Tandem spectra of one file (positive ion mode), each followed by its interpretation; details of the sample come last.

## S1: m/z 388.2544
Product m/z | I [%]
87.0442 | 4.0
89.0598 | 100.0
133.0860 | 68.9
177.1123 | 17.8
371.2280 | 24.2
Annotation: Octaethylene glycol, OCCOCCOCCOCCOCCOCCOCCOCCO; C16H34O9, [M+NH4]+. No standard was run. Class: Organooxygen compounds. (p = 0.91). tR 3.4 min.
Peaks: 371.2280 C16H35O9+ | 177.1123 C8H17O4+ | 133.0860 C6H13O3+ | 89.0598 C4H9O2+ | 87.0442 C4H7O2+
Candidates for C16H34O9 [M+NH4]+, with the chance of each: Octaethylene glycol, OCCOCCOCCOCCOCCOCCOCCOCCO (0.91) | none of these (0.09)

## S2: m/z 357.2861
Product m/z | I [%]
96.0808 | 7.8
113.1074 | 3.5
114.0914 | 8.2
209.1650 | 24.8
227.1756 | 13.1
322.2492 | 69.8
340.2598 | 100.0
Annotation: Composition C18H37N4O3+; not identified further. (p = 0.93). tR 3.6 min.
Peaks: 340.2598 C18H34N3O3+ | 322.2492 C18H32N3O2+ | 227.1756 C12H23N2O2+ | 209.1650 C12H21N2O+ | 114.0914 C6H12NO+ | 96.0808 C6H10N+
Candidates, with the chance of each: O=C1CCCCCNC(=O)CCCCCNC(=O)CCCCCN1 as [M+NH4]+ (0.22) | NCCCCCC(=O)NCCCCCC(=O)NCCCCCC(N)=O as [M+H]+ (in silico) (0.05) | none of these (0.73)

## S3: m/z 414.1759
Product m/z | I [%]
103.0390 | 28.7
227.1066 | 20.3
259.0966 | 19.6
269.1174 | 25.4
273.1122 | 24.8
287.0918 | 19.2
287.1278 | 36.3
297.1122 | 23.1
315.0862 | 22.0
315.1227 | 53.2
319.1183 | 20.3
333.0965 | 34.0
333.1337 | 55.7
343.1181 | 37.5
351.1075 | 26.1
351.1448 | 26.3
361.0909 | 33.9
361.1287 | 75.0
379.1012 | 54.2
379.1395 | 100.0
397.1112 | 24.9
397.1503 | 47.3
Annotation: Likely formula C19H24O9 ([M+NH4]+, ion C19H28NO9+). (p = 0.99). tR 3.4 min.
Peaks: 397.1503 C19H25O9+ | 379.1395 C19H23O8+ | 361.1287 C19H21O7+ | 351.1448 C18H23O7+ | 351.1075 C17H19O8+ | 343.1181 C19H19O6+ | 333.1337 C18H21O6+ | 333.0965 C17H17O7+ | 319.1183 C17H19O6+ | 315.1227 C18H19O5+ | 315.0862 C17H15O6+ | 297.1122 C18H17O4+ | 287.1278 C17H19O4+ | 287.0918 C16H15O5+ | 273.1122 C16H17O4+ | 269.1174 C17H17O3+ | 227.1066 C15H15O2+ | 103.0390 C4H7O3+

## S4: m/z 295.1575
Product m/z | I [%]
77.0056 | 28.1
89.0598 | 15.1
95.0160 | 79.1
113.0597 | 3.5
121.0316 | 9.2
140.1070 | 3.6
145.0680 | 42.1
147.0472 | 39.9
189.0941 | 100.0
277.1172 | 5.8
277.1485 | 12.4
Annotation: Ion C13H27O5S+; neutral C13H26O5S, RDBE 1; structure open. tR 3.5 min.
Peaks: 189.0941 C9H17O2S+ | 147.0472 C6H11O2S+ | 145.0680 C7H13OS+ | 121.0316 C4H9O2S+ | 95.0160 C2H7O2S+ | 89.0598 C4H9O2+ | 77.0056 C2H5OS+

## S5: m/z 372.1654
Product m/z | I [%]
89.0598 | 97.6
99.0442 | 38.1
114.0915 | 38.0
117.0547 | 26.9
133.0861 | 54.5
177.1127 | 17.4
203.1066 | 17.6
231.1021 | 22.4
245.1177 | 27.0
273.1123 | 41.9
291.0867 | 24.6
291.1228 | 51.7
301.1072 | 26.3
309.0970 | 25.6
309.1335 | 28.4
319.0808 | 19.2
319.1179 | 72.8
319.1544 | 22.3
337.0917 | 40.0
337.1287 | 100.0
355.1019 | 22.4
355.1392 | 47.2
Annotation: Composition C17H26NO8+; not identified further. (p = 1.00). tR 3.5 min.
Peaks: 355.1392 C17H23O8+ | 337.1287 C17H21O7+ | 319.1179 C17H19O6+ | 309.1335 C16H21O6+ | 309.0970 C15H17O7+ | 301.1072 C17H17O5+ | 291.1228 C16H19O5+ | 291.0867 C15H15O6+ | 273.1123 C16H17O4+ | 245.1177 C15H17O3+ | 231.1021 C14H15O3+ | 203.1066 C13H15O2+ | 177.1127 C8H17O4+ | 133.0861 C6H13O3+ | 117.0547 C5H9O3+ | 99.0442 C5H7O2+ | 89.0598 C4H9O2+

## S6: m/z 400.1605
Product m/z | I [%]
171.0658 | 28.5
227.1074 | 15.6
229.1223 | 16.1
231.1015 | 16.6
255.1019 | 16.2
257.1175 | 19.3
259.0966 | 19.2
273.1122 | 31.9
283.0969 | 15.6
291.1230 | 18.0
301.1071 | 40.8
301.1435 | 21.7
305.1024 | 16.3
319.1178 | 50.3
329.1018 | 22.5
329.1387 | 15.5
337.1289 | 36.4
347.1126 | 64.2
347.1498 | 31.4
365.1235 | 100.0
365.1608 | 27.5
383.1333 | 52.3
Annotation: Composition C18H26NO9+; not identified further. (p = 1.00). tR 3.5 min.
Peaks: 383.1333 C18H23O9+ | 365.1235 C18H21O8+ | 347.1126 C18H19O7+ | 337.1289 C17H21O7+ | 329.1018 C18H17O6+ | 319.1178 C17H19O6+ | 305.1024 C16H17O6+ | 301.1071 C17H17O5+ | 291.1230 C16H19O5+ | 283.0969 C17H15O4+ | 273.1122 C16H17O4+ | 259.0966 C15H15O4+ | 257.1175 C16H17O3+ | 255.1019 C16H15O3+ | 231.1015 C14H15O3+ | 229.1223 C15H17O2+ | 227.1074 C15H15O2+ | 171.0658 C8H11O4+

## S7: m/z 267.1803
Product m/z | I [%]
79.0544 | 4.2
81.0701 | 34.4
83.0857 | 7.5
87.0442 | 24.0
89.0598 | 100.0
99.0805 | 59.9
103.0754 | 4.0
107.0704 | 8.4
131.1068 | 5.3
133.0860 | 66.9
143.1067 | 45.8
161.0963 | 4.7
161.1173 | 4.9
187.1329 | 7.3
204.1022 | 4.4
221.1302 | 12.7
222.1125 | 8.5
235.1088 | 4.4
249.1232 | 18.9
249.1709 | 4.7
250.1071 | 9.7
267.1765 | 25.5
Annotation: Likely formula C12H26O6 ([M+H]+, ion C12H27O6+). Class: Organooxygen compounds. (p = 0.94). tR 3.5 min.
Peaks: 187.1329 C10H19O3+ | 161.1173 C8H17O3+ | 143.1067 C8H15O2+ | 133.0860 C6H13O3+ | 131.1068 C7H15O2+ | 107.0704 C4H11O3+ | 103.0754 C5H11O2+ | 99.0805 C6H11O+ | 89.0598 C4H9O2+ | 87.0442 C4H7O2+ | 83.0857 C6H11+ | 81.0701 C6H9+ | 79.0544 C6H7+

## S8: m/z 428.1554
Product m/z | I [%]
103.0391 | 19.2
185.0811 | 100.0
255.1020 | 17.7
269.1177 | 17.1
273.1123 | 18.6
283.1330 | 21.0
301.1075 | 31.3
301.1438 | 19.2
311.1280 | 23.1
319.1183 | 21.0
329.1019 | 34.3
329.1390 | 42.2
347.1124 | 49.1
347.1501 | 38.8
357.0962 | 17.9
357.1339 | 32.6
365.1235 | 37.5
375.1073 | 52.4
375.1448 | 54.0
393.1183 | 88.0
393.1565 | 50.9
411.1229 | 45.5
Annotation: Likely formula C19H22O10 ([M+NH4]+, ion C19H26NO10+). (p = 0.96). tR 3.6 min.
Peaks: 393.1183 C19H21O9+ | 375.1073 C19H19O8+ | 365.1235 C18H21O8+ | 357.0962 C19H17O7+ | 347.1124 C18H19O7+ | 329.1019 C18H17O6+ | 319.1183 C17H19O6+ | 301.1438 C18H21O4+ | 301.1075 C17H17O5+ | 283.1330 C18H19O3+ | 273.1123 C16H17O4+ | 269.1177 C17H17O3+ | 255.1020 C16H15O3+ | 185.0811 C9H13O4+ | 103.0391 C4H7O3+

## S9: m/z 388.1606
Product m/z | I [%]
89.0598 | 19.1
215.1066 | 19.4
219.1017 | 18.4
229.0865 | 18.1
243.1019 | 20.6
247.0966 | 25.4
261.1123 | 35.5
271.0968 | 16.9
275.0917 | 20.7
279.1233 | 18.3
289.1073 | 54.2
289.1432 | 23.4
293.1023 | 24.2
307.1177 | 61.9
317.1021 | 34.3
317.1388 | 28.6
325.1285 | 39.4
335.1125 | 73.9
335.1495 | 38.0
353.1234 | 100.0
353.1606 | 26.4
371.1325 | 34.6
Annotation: Likely formula C17H22O9 ([M+NH4]+, ion C17H26NO9+). Class: Prenol lipids. (p = 0.99). tR 3.7 min.
Peaks: 353.1234 C17H21O8+ | 335.1125 C17H19O7+ | 325.1285 C16H21O7+ | 317.1021 C17H17O6+ | 307.1177 C16H19O6+ | 293.1023 C15H17O6+ | 289.1073 C16H17O5+ | 279.1233 C15H19O5+ | 275.0917 C15H15O5+ | 271.0968 C16H15O4+ | 261.1123 C15H17O4+ | 247.0966 C14H15O4+ | 243.1019 C15H15O3+ | 229.0865 C14H13O3+ | 219.1017 C13H15O3+ | 215.1066 C14H15O2+ | 89.0598 C4H9O2+

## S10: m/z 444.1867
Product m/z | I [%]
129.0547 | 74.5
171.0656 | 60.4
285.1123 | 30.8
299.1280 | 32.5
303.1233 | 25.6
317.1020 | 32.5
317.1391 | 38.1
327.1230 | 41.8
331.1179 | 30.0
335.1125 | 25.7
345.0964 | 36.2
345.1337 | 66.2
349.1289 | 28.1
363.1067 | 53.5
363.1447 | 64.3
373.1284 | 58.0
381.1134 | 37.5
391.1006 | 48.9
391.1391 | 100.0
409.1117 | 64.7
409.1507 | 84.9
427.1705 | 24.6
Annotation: Likely formula C20H26O10 ([M+NH4]+, ion C20H30NO10+). (p = 0.98). tR 3.6 min.
Peaks: 409.1507 C20H25O9+ | 391.1391 C20H23O8+ | 373.1284 C20H21O7+ | 363.1447 C19H23O7+ | 363.1067 C18H19O8+ | 349.1289 C18H21O7+ | 345.1337 C19H21O6+ | 345.0964 C18H17O7+ | 335.1125 C17H19O7+ | 331.1179 C18H19O6+ | 327.1230 C19H19O5+ | 317.1391 C18H21O5+ | 317.1020 C17H17O6+ | 303.1233 C17H19O5+ | 299.1280 C18H19O4+ | 285.1123 C17H17O4+ | 171.0656 C8H11O4+ | 129.0547 C6H9O3+

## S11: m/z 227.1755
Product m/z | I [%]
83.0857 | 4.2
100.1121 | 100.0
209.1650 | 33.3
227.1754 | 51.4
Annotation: Composition C12H23N2O2+; not identified further. (p = 1.00). tR 3.5 min.
Peaks: 227.1754 precursor | 209.1650 C12H21N2O+ | 100.1121 C6H14N+ | 83.0857 C6H11+

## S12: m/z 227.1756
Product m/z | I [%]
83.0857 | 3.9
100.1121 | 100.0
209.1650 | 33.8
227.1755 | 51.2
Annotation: Composition C12H23N2O2+; not identified further. (p = 1.00). tR 3.4 min.
Peaks: 227.1755 precursor | 209.1650 C12H21N2O+ | 100.1121 C6H14N+

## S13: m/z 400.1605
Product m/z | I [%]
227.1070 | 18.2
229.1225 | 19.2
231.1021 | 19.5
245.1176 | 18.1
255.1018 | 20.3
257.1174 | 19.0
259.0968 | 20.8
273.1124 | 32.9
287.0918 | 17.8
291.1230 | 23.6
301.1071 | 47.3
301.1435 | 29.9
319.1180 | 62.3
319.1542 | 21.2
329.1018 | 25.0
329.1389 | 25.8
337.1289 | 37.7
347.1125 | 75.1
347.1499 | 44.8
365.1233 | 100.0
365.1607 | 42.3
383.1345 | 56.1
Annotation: Likely formula C18H22O9 ([M+NH4]+, ion C18H26NO9+). (p = 0.99). tR 3.7 min.
Peaks: 383.1345 C18H23O9+ | 365.1233 C18H21O8+ | 347.1125 C18H19O7+ | 337.1289 C17H21O7+ | 329.1018 C18H17O6+ | 319.1180 C17H19O6+ | 301.1071 C17H17O5+ | 291.1230 C16H19O5+ | 287.0918 C16H15O5+ | 273.1124 C16H17O4+ | 259.0968 C15H15O4+ | 257.1174 C16H17O3+ | 255.1018 C16H15O3+ | 245.1176 C15H17O3+ | 231.1021 C14H15O3+ | 229.1225 C15H17O2+ | 227.1070 C15H15O2+

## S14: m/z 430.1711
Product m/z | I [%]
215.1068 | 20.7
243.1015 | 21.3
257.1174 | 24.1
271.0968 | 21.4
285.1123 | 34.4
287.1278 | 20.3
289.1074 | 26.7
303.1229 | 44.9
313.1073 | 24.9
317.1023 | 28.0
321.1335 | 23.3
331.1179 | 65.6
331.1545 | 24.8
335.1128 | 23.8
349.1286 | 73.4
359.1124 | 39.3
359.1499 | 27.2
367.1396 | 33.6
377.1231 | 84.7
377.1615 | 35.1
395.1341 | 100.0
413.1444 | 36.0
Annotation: Composition C19H28NO10+; not identified further. (p = 1.00). tR 3.7 min.
Peaks: 413.1444 C19H25O10+ | 395.1341 C19H23O9+ | 377.1231 C19H21O8+ | 367.1396 C18H23O8+ | 359.1124 C19H19O7+ | 349.1286 C18H21O7+ | 335.1128 C17H19O7+ | 331.1179 C18H19O6+ | 321.1335 C17H21O6+ | 317.1023 C17H17O6+ | 313.1073 C18H17O5+ | 303.1229 C17H19O5+ | 289.1074 C16H17O5+ | 287.1278 C17H19O4+ | 285.1123 C17H17O4+ | 271.0968 C16H15O4+ | 257.1174 C16H17O3+ | 215.1068 C14H15O2+

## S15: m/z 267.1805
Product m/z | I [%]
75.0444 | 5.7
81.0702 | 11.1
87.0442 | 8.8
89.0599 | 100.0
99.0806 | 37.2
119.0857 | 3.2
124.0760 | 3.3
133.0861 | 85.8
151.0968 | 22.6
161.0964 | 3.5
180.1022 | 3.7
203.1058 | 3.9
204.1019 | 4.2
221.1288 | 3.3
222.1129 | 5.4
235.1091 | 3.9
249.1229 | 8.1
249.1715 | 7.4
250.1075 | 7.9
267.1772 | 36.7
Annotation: Likely formula C12H26O6 ([M+H]+, ion C12H27O6+). (p = 0.99). tR 3.4 min.
Peaks: 151.0968 C6H15O4+ | 133.0861 C6H13O3+ | 99.0806 C6H11O+ | 89.0599 C4H9O2+ | 87.0442 C4H7O2+ | 81.0702 C6H9+ | 75.0444 C3H7O2+

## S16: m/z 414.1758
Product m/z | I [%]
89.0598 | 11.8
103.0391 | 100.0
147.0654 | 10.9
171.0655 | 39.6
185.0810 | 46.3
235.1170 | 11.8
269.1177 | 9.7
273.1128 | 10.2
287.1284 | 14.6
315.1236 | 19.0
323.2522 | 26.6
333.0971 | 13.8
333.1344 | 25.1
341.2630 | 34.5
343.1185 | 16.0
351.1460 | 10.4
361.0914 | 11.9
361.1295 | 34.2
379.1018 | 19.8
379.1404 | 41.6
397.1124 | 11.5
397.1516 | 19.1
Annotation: Likely formula C19H24O9 ([M+NH4]+, ion C19H28NO9+). (p = 0.99). tR 3.5 min.
Peaks: 361.1295 C19H21O7+ | 343.1185 C19H19O6+ | 333.1344 C18H21O6+ | 333.0971 C17H17O7+ | 315.1236 C18H19O5+ | 287.1284 C17H19O4+ | 273.1128 C16H17O4+ | 269.1177 C17H17O3+ | 235.1170 C10H19O6+ | 185.0810 C9H13O4+ | 171.0655 C8H11O4+ | 147.0654 C6H11O4+ | 103.0391 C4H7O3+ | 89.0598 C4H9O2+

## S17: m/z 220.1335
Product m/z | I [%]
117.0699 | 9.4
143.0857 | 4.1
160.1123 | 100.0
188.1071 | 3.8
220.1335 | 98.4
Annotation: Composition C13H18NO2+; not identified further. (p = 0.99). tR 3.4 min.
Peaks: 220.1335 precursor | 160.1123 C11H14N+ | 143.0857 C11H11+ | 117.0699 C9H9+
Candidates for C13H17NO2 [M+H]+, with the chance of each: methyl (2S,5R)-5-benzylpyrrolidine-2-carboxylate, COC(=O)C1CCC(Cc2ccccc2)N1 (0.30) | methyl 6-phenylpiperidine-2-carboxylate, COC(=O)C1CCCC(c2ccccc2)N1 (0.03) | none of these (0.67)

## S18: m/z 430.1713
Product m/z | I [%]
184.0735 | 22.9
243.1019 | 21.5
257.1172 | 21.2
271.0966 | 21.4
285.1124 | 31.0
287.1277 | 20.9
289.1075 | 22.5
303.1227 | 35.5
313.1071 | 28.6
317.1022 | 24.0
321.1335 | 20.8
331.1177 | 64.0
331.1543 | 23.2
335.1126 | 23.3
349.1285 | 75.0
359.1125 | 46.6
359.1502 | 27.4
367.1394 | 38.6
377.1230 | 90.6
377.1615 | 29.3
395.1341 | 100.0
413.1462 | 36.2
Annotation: Likely formula C19H24O10 ([M+NH4]+, ion C19H28NO10+). (p = 0.97). tR 3.6 min.
Peaks: 395.1341 C19H23O9+ | 377.1230 C19H21O8+ | 367.1394 C18H23O8+ | 359.1125 C19H19O7+ | 349.1285 C18H21O7+ | 335.1126 C17H19O7+ | 331.1177 C18H19O6+ | 321.1335 C17H21O6+ | 317.1022 C17H17O6+ | 313.1071 C18H17O5+ | 303.1227 C17H19O5+ | 289.1075 C16H17O5+ | 287.1277 C17H19O4+ | 285.1124 C17H17O4+ | 271.0966 C16H15O4+ | 257.1172 C16H17O3+ | 184.0735 C9H12O4+•

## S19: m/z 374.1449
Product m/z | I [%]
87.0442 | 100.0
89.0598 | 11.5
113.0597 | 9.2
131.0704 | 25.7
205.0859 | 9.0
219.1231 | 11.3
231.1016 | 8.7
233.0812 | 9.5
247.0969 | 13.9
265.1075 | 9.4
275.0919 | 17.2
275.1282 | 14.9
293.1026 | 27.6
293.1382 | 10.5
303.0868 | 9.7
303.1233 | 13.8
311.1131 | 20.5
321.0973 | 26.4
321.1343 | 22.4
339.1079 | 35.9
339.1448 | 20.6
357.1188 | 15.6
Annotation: Likely formula C16H20O9 ([M+NH4]+, ion C16H24NO9+). (p = 1.00). tR 3.3 min.
Peaks: 357.1188 C16H21O9+ | 339.1079 C16H19O8+ | 321.0973 C16H17O7+ | 311.1131 C15H19O7+ | 303.0868 C16H15O6+ | 293.1026 C15H17O6+ | 275.0919 C15H15O5+ | 265.1075 C14H17O5+ | 247.0969 C14H15O4+ | 233.0812 C13H13O4+ | 231.1016 C14H15O3+ | 219.1231 C10H19O5+ | 205.0859 C12H13O3+ | 131.0704 C6H11O3+ | 113.0597 C6H9O2+ | 89.0598 C4H9O2+ | 87.0442 C4H7O2+

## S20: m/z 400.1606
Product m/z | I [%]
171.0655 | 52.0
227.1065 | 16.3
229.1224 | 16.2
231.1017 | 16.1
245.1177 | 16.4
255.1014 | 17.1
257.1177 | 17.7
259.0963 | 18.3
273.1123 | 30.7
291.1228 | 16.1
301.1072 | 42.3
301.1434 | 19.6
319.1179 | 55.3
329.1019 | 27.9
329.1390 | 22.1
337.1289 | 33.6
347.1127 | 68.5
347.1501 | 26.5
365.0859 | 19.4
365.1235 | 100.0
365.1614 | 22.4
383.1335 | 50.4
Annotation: Composition C18H26NO9+; not identified further. (p = 1.00). tR 3.4 min.
Peaks: 383.1335 C18H23O9+ | 365.1235 C18H21O8+ | 347.1127 C18H19O7+ | 337.1289 C17H21O7+ | 329.1019 C18H17O6+ | 319.1179 C17H19O6+ | 301.1072 C17H17O5+ | 291.1228 C16H19O5+ | 273.1123 C16H17O4+ | 259.0963 C15H15O4+ | 257.1177 C16H17O3+ | 255.1014 C16H15O3+ | 245.1177 C15H17O3+ | 231.1017 C14H15O3+ | 229.1224 C15H17O2+ | 227.1065 C15H15O2+ | 171.0655 C8H11O4+

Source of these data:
Source given for the study: Ocean Environmental Samples
Mass spectrometer: Q Exactive
Method: Q Exactive
Project: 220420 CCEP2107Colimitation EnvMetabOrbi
